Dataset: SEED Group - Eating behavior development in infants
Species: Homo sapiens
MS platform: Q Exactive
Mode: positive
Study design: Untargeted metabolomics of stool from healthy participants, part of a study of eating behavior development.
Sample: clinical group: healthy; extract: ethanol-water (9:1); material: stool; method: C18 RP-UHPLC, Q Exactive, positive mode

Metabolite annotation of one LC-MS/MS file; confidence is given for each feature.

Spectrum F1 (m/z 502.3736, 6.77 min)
89.0597=1.00 133.0859=0.59 121.0647=0.50(C8H9O+) 71.0858=0.38(C5H11+) 165.0910=0.34(C10H13O2+) 359.2065=0.28(C18H31O7+ (loss of C9H21N)) 85.1012=0.25(C6H13+) 291.2312=0.24 247.2054=0.18(C17H27O+) 57.0703=0.16(C4H9+) 177.1122=0.15 209.1172=0.11(C12H17O3+) 485.3473=0.11(C27H49O7+ (loss of NH3)) 147.0804=0.10(C10H11O+)
Identity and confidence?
Composition C27H52NO7+; not identified further. Likely class: Benzene and substituted derivatives.

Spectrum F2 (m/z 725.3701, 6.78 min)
89.0597=1.00(C4H9O2+) 95.0855=0.99(C7H11+) 725.3712=0.92(C37H57O14+ precursor) 93.0699=0.85(C7H9+) 81.0700=0.78(C6H9+) 119.0855=0.73(C9H11+) 107.0855=0.62(C8H11+) 105.0699=0.60(C8H9+) 91.0542=0.59(C7H7+) 79.0544=0.59(C6H7+) 67.0546=0.58(C5H7+) 147.1168=0.56(C11H15+) 121.1012=0.55(C9H13+) 145.1011=0.54(C11H13+)
Annotation?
Level 4: C37H56O14 | [M+H]+.

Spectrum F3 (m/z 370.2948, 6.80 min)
227.1278=1.00(C12H19O4+ (loss of C9H21N)) 121.0647=0.89(C8H9O+) 165.0910=0.64(C10H13O2+) 71.0858=0.52(C5H11+) 89.0597=0.44 85.1012=0.34(C6H13+) 133.0859=0.25 57.0703=0.21(C4H9+) 93.0698=0.10(C7H9+) 139.0753=0.10(C8H11O2+) 147.0804=0.05(C10H11O+) 228.1311=0.05 209.1172=0.04
Identity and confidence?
C21H40NO4+; most likely C21H36O4 as [M+NH4]+. No structure assigned. Likely class: Phenol ethers.
Candidates for C21H36O4 [M+NH4]+, with the chance of each: CCCCCCC(C)(C)c1ccc(OCCOCCOCCO)cc1: 0.29 | none of these: 0.71

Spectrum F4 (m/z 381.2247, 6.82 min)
381.2247=1.00(C19H34NaO6+ precursor) 321.2033=0.40(C17H30NaO4+ (loss of C2H4O2)) 95.0855=0.39(C7H11+) 109.1012=0.35(C8H13+) 179.1794=0.34(C13H23+) 123.1168=0.30(C9H15+) 81.0700=0.24(C6H9+) 67.0546=0.19(C5H7+) 83.0104=0.06(C2H4NaO2+) 137.1325=0.04(C10H17+) 97.1012=0.04(C7H13+) 261.1825=0.04(C15H26NaO2+ (loss of C4H8O4)) 239.2006=0.04(C15H27O2+ (loss of C4H7NaO4)) 322.2069=0.03
What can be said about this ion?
C19H34NaO6+; most likely C19H34O6 as [M+Na]+. No structure assigned.
Candidates for C19H34O6 [M+Na]+, with the chance of each: CCCCCCCCCCC(OC(C)=O)C(COC(C)=O)OC(C)=O (in silico): 0.10 | (8,10-diacetyloxy-5,7,9-trimethyldecyl) acetate, CC(=O)OCCCCC(C)CC(C)C(OC(C)=O)C(C)COC(C)=O: 0.07 | 2,2-bis(acetyloxymethyl)undecyl acetate, CCCCCCCCCC(COC(C)=O)(COC(C)=O)COC(C)=O: 0.03 | none of these: 0.80

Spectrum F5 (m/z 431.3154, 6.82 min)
271.2052=1.00(C19H27O+ (loss of C8H16O3)) 253.1949=0.30(C19H25+ (loss of C8H18O4)) 413.3049=0.21(C27H41O3+ (loss of H2O)) 161.1325=0.12(C12H17+) 85.0648=0.09(C5H9O+) 355.2632=0.08(C24H35O2+ (loss of C3H8O2)) 113.0596=0.08(C6H9O2+) 272.2085=0.07 431.3163=0.07(C27H43O4+ precursor) 201.1636=0.04(C15H21+)
Best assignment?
Composition C27H43O4+; not identified further. Likely class: Steroids and steroid derivatives.

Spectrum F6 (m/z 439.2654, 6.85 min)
439.2671=1.00(C22H40NaO7+ precursor) 227.2006=0.70(C14H27O2+) 379.2459=0.35(C20H36NaO5+ (loss of C2H4O2)) 228.2040=0.17 121.1012=0.16(C9H13+) 81.0700=0.15(C6H9+) 163.1481=0.15(C12H19+) 71.0494=0.15(C4H7O+) 187.0367=0.14 319.2235=0.13(C18H32NaO3+ (loss of C4H8O4)) 89.0597=0.12(C4H9O2+) 95.0855=0.12(C7H11+) 107.0855=0.09(C8H11+) 93.0698=0.09(C7H9+)
Annotation?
C22H40NaO7+; most likely C22H40O7 as [M+Na]+. No structure assigned.

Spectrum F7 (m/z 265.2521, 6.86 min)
265.2522=1.00(C18H33O+ precursor) 95.0855=0.63(C7H11+ (loss of C11H22O)) 69.0701=0.61(C5H9+ (loss of C13H24O)) 247.2418=0.57(C18H31+ (loss of H2O)) 83.0856=0.53(C6H11+ (loss of C12H22O)) 81.0700=0.51(C6H9+ (loss of C12H24O)) 97.1011=0.49(C7H13+ (loss of C11H20O)) 135.1167=0.45(C10H15+ (loss of C8H18O)) 121.1011=0.44(C9H13+ (loss of C9H20O)) 109.1012=0.42(C8H13+ (loss of C10H20O)) 149.1325=0.31(C11H17+ (loss of C7H16O)) 67.0545=0.28(C5H7+ (loss of C13H26O)) 55.0547=0.24(C4H7+) 107.0855=0.22(C8H11+ (loss of C10H22O))
Which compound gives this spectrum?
Composition C18H33O+; not identified further. Likely class: Fatty Acyls.

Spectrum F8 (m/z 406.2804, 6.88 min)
153.1274=1.00(C10H17O+) 83.0492=0.57(C5H7O+) 69.0702=0.13(C5H9+) 73.0650=0.12(C4H9O+) 213.1485=0.09(C12H21O3+ (loss of C8H19NO4)) 95.0855=0.08(C7H11+) 55.0547=0.08(C4H7+) 57.0703=0.07(C4H9+) 179.1428=0.06(C12H19O+) 81.0699=0.06(C6H9+) 115.0753=0.06(C6H11O2+) 97.0647=0.05(C6H9O+) 149.1325=0.05(C11H17+) 85.0648=0.05(C5H9O+)
Identity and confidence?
C20H40NO7+; most likely C20H36O7 as [M+NH4]+. No structure assigned.
